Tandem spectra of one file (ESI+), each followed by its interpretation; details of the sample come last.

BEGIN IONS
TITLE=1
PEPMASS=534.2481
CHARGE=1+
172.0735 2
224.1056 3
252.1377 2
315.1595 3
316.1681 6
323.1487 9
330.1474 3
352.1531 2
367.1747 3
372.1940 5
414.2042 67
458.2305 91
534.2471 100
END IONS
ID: C29H37NNaO7+; most likely C29H37NO7 as [M+Na]+. No structure assigned. Confidence 0.98. It comes off at 4.0 min.
Peak formulas, by exact mass: m/z 534.2471 C29H37NNaO7+ precursor | m/z 458.2305 C27H33NNaO4+ (C2H4O3 lost) | m/z 414.2042 C25H29NNaO3+ | m/z 372.1940 C23H27NNaO2+ | m/z 316.1681 C20H23NNaO+

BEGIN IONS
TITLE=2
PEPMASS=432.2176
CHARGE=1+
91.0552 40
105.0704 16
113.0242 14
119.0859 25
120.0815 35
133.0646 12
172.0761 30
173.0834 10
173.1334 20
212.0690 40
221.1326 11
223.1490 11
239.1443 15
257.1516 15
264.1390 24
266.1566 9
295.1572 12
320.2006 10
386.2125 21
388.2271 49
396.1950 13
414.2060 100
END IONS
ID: Composition C27H30NO4+; not identified further. Confidence 0.94. It comes off at 4.0 min.
Peak formulas, by exact mass: m/z 414.2060 C27H28NO3+ (H2O lost) | m/z 396.1950 C27H26NO2+ (2 H2O lost) | m/z 388.2271 C26H30NO2+ (CO2 lost) | m/z 386.2125 C26H28NO2+ (CH2O2 lost) | m/z 320.2006 C22H26NO+ | m/z 295.1572 C19H21NO2+• | m/z 266.1566 C18H20NO+ | m/z 264.1390 C18H18NO+ | m/z 239.1443 C17H19O+ | m/z 223.1490 C17H19+ | m/z 221.1326 C17H17+ | m/z 173.1334 C13H17+ | m/z 173.0834 C11H11NO+• | m/z 172.0761 C11H10NO+ | m/z 133.0646 C9H9O+ | m/z 120.0815 C8H10N+ | m/z 119.0859 C9H11+ | m/z 113.0242 C5H5O3+ | m/z 105.0704 C8H9+ | m/z 91.0552 C7H7+

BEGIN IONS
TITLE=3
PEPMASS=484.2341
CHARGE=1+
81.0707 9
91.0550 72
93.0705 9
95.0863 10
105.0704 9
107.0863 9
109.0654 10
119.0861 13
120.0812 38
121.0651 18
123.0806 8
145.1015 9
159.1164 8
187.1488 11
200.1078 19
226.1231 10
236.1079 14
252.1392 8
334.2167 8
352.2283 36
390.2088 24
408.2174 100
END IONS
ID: Composition C27H34NO7+; not identified further. Confidence 0.98. It comes off at 3.9 min.
Peak formulas, by exact mass: m/z 408.2174 C25H30NO4+ (C2H4O3 lost) | m/z 390.2088 C25H28NO3+ (C2H6O4 lost) | m/z 352.2283 C23H30NO2+ | m/z 334.2167 C23H28NO+ | m/z 252.1392 C17H18NO+ | m/z 236.1079 C16H14NO+ | m/z 226.1231 C15H16NO+ | m/z 200.1078 C13H14NO+ | m/z 187.1488 C14H19+ | m/z 159.1164 C12H15+ | m/z 145.1015 C11H13+ | m/z 123.0806 C8H11O+ | m/z 121.0651 C8H9O+ | m/z 120.0812 C8H10N+ | m/z 119.0861 C9H11+ | m/z 109.0654 C7H9O+ | m/z 107.0863 C8H11+ | m/z 105.0704 C8H9+ | m/z 95.0863 C7H11+ | m/z 93.0705 C7H9+ | m/z 91.0550 C7H7+ | m/z 81.0707 C6H9+

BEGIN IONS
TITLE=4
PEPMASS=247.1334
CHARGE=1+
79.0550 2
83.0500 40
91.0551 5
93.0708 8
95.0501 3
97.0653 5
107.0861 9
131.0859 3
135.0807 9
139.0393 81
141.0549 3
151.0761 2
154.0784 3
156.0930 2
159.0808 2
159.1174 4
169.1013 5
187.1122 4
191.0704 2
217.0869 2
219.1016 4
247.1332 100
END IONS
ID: Composition C15H19O3+; not identified further. Confidence 1.00. It comes off at 3.9 min.
Peak formulas, by exact mass: m/z 247.1332 C15H19O3+ precursor | m/z 219.1016 C13H15O3+ (C2H4 lost) | m/z 187.1122 C13H15O+ (C2H4O2 lost) | m/z 169.1013 C13H13+ (C2H6O3 lost) | m/z 159.1174 C12H15+ (C3H4O3 lost) | m/z 139.0393 C7H7O3+ | m/z 135.0807 C9H11O+ | m/z 107.0861 C8H11+ | m/z 97.0653 C6H9O+ | m/z 93.0708 C7H9+ | m/z 91.0551 C7H7+ | m/z 83.0500 C5H7O+

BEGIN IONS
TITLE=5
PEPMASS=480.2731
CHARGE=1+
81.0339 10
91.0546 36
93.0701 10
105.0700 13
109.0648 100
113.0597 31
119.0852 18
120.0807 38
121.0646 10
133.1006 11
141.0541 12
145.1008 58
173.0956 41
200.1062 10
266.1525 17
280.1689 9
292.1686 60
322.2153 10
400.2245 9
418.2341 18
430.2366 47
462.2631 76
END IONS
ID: Composition C29H38NO5+; not identified further. Confidence 0.99. It comes off at 3.9 min.
Peak formulas, by exact mass: m/z 462.2631 C29H36NO4+ (H2O lost) | m/z 430.2366 C28H32NO3+ (CH6O2 lost) | m/z 322.2153 C19H30O4+• | m/z 292.1686 C17H24O4+• | m/z 280.1689 C19H22NO+ | m/z 266.1525 C15H22O4+• | m/z 173.0956 C12H13O+ | m/z 145.1008 C11H13+ | m/z 141.0541 C7H9O3+ | m/z 133.1006 C10H13+ | m/z 121.0646 C8H9O+ | m/z 120.0807 C8H10N+ | m/z 119.0852 C9H11+ | m/z 113.0597 C6H9O2+ | m/z 109.0648 C7H9O+ | m/z 105.0700 C8H9+ | m/z 93.0701 C7H9+ | m/z 91.0546 C7H7+ | m/z 81.0339 C5H5O+

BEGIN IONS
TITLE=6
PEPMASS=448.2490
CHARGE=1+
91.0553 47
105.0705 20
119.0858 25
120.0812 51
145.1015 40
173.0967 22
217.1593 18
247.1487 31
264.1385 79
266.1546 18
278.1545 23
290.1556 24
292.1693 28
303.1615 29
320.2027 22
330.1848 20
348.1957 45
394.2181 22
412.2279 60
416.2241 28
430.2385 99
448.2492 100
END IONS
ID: Composition C28H34NO4+; not identified further. Confidence 0.99. It comes off at 3.9 min.
Peak formulas, by exact mass: m/z 448.2492 C28H34NO4+ precursor | m/z 430.2385 C28H32NO3+ (H2O lost) | m/z 416.2241 C27H30NO3+ (CH4O lost) | m/z 412.2279 C28H30NO2+ (2 H2O lost) | m/z 394.2181 C28H28NO+ (3 H2O lost) | m/z 348.1957 C23H26NO2+ | m/z 330.1848 C23H24NO+ | m/z 320.2027 C22H26NO+ | m/z 303.1615 C18H23O4+ | m/z 292.1693 C20H22NO+ | m/z 290.1556 C20H20NO+ | m/z 278.1545 C19H20NO+ | m/z 266.1546 C18H20NO+ | m/z 264.1385 C18H18NO+ | m/z 247.1487 C19H19+ | m/z 217.1593 C15H21O+ | m/z 173.0967 C12H13O+ | m/z 145.1015 C11H13+ | m/z 120.0812 C8H10N+ | m/z 119.0858 C9H11+ | m/z 105.0705 C8H9+ | m/z 91.0553 C7H7+

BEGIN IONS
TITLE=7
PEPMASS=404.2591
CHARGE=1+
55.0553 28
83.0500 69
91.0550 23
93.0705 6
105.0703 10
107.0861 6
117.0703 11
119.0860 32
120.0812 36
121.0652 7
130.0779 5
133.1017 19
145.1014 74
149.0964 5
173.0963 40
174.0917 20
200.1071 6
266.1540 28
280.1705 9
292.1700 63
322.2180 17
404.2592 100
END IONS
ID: Composition C27H34NO2+; not identified further. Possibly formed in the source. Confidence 0.93. It comes off at 3.9 min.
Peak formulas, by exact mass: m/z 404.2592 C27H34NO2+ precursor | m/z 322.2180 C22H28NO+ (C5H6O lost) | m/z 292.1700 C20H22NO+ | m/z 280.1705 C19H22NO+ | m/z 266.1540 C18H20NO+ | m/z 200.1071 C13H14NO+ | m/z 174.0917 C11H12NO+ | m/z 173.0963 C12H13O+ | m/z 149.0964 C10H13O+ | m/z 145.1014 C11H13+ | m/z 133.1017 C10H13+ | m/z 121.0652 C8H9O+ | m/z 120.0812 C8H10N+ | m/z 119.0860 C9H11+ | m/z 117.0703 C9H9+ | m/z 107.0861 C8H11+ | m/z 105.0703 C8H9+ | m/z 93.0705 C7H9+ | m/z 91.0550 C7H7+ | m/z 83.0500 C5H7O+ | m/z 55.0553 C4H7+

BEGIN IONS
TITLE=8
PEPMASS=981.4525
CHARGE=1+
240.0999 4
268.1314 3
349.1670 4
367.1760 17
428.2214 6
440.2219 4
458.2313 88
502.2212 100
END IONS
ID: Composition C56H66N2NaO12+; not identified further. Confidence 0.97. It comes off at 4.0 min.

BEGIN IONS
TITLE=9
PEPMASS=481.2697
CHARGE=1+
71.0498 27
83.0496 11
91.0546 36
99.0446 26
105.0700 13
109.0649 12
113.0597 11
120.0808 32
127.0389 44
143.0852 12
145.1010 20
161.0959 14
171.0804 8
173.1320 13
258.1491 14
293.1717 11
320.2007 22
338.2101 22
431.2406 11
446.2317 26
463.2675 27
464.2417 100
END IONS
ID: C28H37N2O5+; most likely C28H33NO5 as [M+NH4]+. No structure assigned. Confidence 0.99. It comes off at 3.8 min.
Peak formulas, by exact mass: m/z 464.2417 C28H34NO5+ (NH3 lost) | m/z 446.2317 C28H32NO4+ (H2O + NH3 lost) | m/z 338.2101 C19H30O5+• | m/z 320.2007 C22H26NO+ | m/z 258.1491 C16H20NO2+ | m/z 173.1320 C13H17+ | m/z 171.0804 C12H11O+ | m/z 161.0959 C11H13O+ | m/z 145.1010 C11H13+ | m/z 143.0852 C11H11+ | m/z 127.0389 C6H7O3+ | m/z 120.0808 C8H10N+ | m/z 113.0597 C6H9O2+ | m/z 109.0649 C7H9O+ | m/z 105.0700 C8H9+ | m/z 99.0446 C5H7O2+ | m/z 91.0546 C7H7+ | m/z 83.0496 C5H7O+ | m/z 71.0498 C4H7O+

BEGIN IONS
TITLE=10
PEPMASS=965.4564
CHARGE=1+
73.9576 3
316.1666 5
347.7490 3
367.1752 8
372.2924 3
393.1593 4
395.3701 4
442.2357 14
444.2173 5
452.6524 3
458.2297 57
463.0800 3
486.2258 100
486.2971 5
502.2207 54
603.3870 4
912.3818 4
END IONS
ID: Not annotated. It comes off at 4.1 min.

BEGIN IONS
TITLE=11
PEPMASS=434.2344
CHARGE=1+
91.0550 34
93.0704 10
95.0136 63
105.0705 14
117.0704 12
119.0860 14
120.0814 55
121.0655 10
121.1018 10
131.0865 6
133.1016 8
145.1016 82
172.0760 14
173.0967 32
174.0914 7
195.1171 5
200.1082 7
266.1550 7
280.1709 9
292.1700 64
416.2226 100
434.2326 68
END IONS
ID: Composition C27H32NO4+; not identified further. Possibly formed in the source. Confidence 1.00. It comes off at 4.0 min.
Peak formulas, by exact mass: m/z 434.2326 C27H32NO4+ precursor | m/z 416.2226 C27H30NO3+ (H2O lost) | m/z 292.1700 C20H22NO+ | m/z 280.1709 C19H22NO+ | m/z 266.1550 C18H20NO+ | m/z 200.1082 C13H14NO+ | m/z 195.1171 C15H15+ | m/z 174.0914 C11H12NO+ | m/z 173.0967 C12H13O+ | m/z 172.0760 C11H10NO+ | m/z 145.1016 C11H13+ | m/z 133.1016 C10H13+ | m/z 131.0865 C10H11+ | m/z 121.1018 C9H13+ | m/z 121.0655 C8H9O+ | m/z 120.0814 C8H10N+ | m/z 119.0860 C9H11+ | m/z 117.0704 C9H9+ | m/z 105.0705 C8H9+ | m/z 95.0136 C5H3O2+ | m/z 93.0704 C7H9+ | m/z 91.0550 C7H7+

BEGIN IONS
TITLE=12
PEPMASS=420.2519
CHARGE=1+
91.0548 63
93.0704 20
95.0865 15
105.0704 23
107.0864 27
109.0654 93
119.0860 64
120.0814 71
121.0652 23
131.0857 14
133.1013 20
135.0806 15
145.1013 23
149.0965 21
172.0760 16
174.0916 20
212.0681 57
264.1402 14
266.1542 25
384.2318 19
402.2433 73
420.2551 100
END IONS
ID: Composition C27H34NO3+; not identified further. Confidence 0.98. It comes off at 3.9 min.
Peak formulas, by exact mass: m/z 420.2551 C27H34NO3+ precursor | m/z 402.2433 C27H32NO2+ (H2O lost) | m/z 384.2318 C27H30NO+ (2 H2O lost) | m/z 266.1542 C18H20NO+ | m/z 264.1402 C18H18NO+ | m/z 174.0916 C11H12NO+ | m/z 172.0760 C11H10NO+ | m/z 149.0965 C10H13O+ | m/z 145.1013 C11H13+ | m/z 135.0806 C9H11O+ | m/z 133.1013 C10H13+ | m/z 131.0857 C10H11+ | m/z 121.0652 C8H9O+ | m/z 120.0814 C8H10N+ | m/z 119.0860 C9H11+ | m/z 109.0654 C7H9O+ | m/z 107.0864 C8H11+ | m/z 105.0704 C8H9+ | m/z 95.0865 C7H11+ | m/z 93.0704 C7H9+ | m/z 91.0548 C7H7+

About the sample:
Organism or sample type: Solanum tuberosum
Mass spectrometer: Orbitrap
Run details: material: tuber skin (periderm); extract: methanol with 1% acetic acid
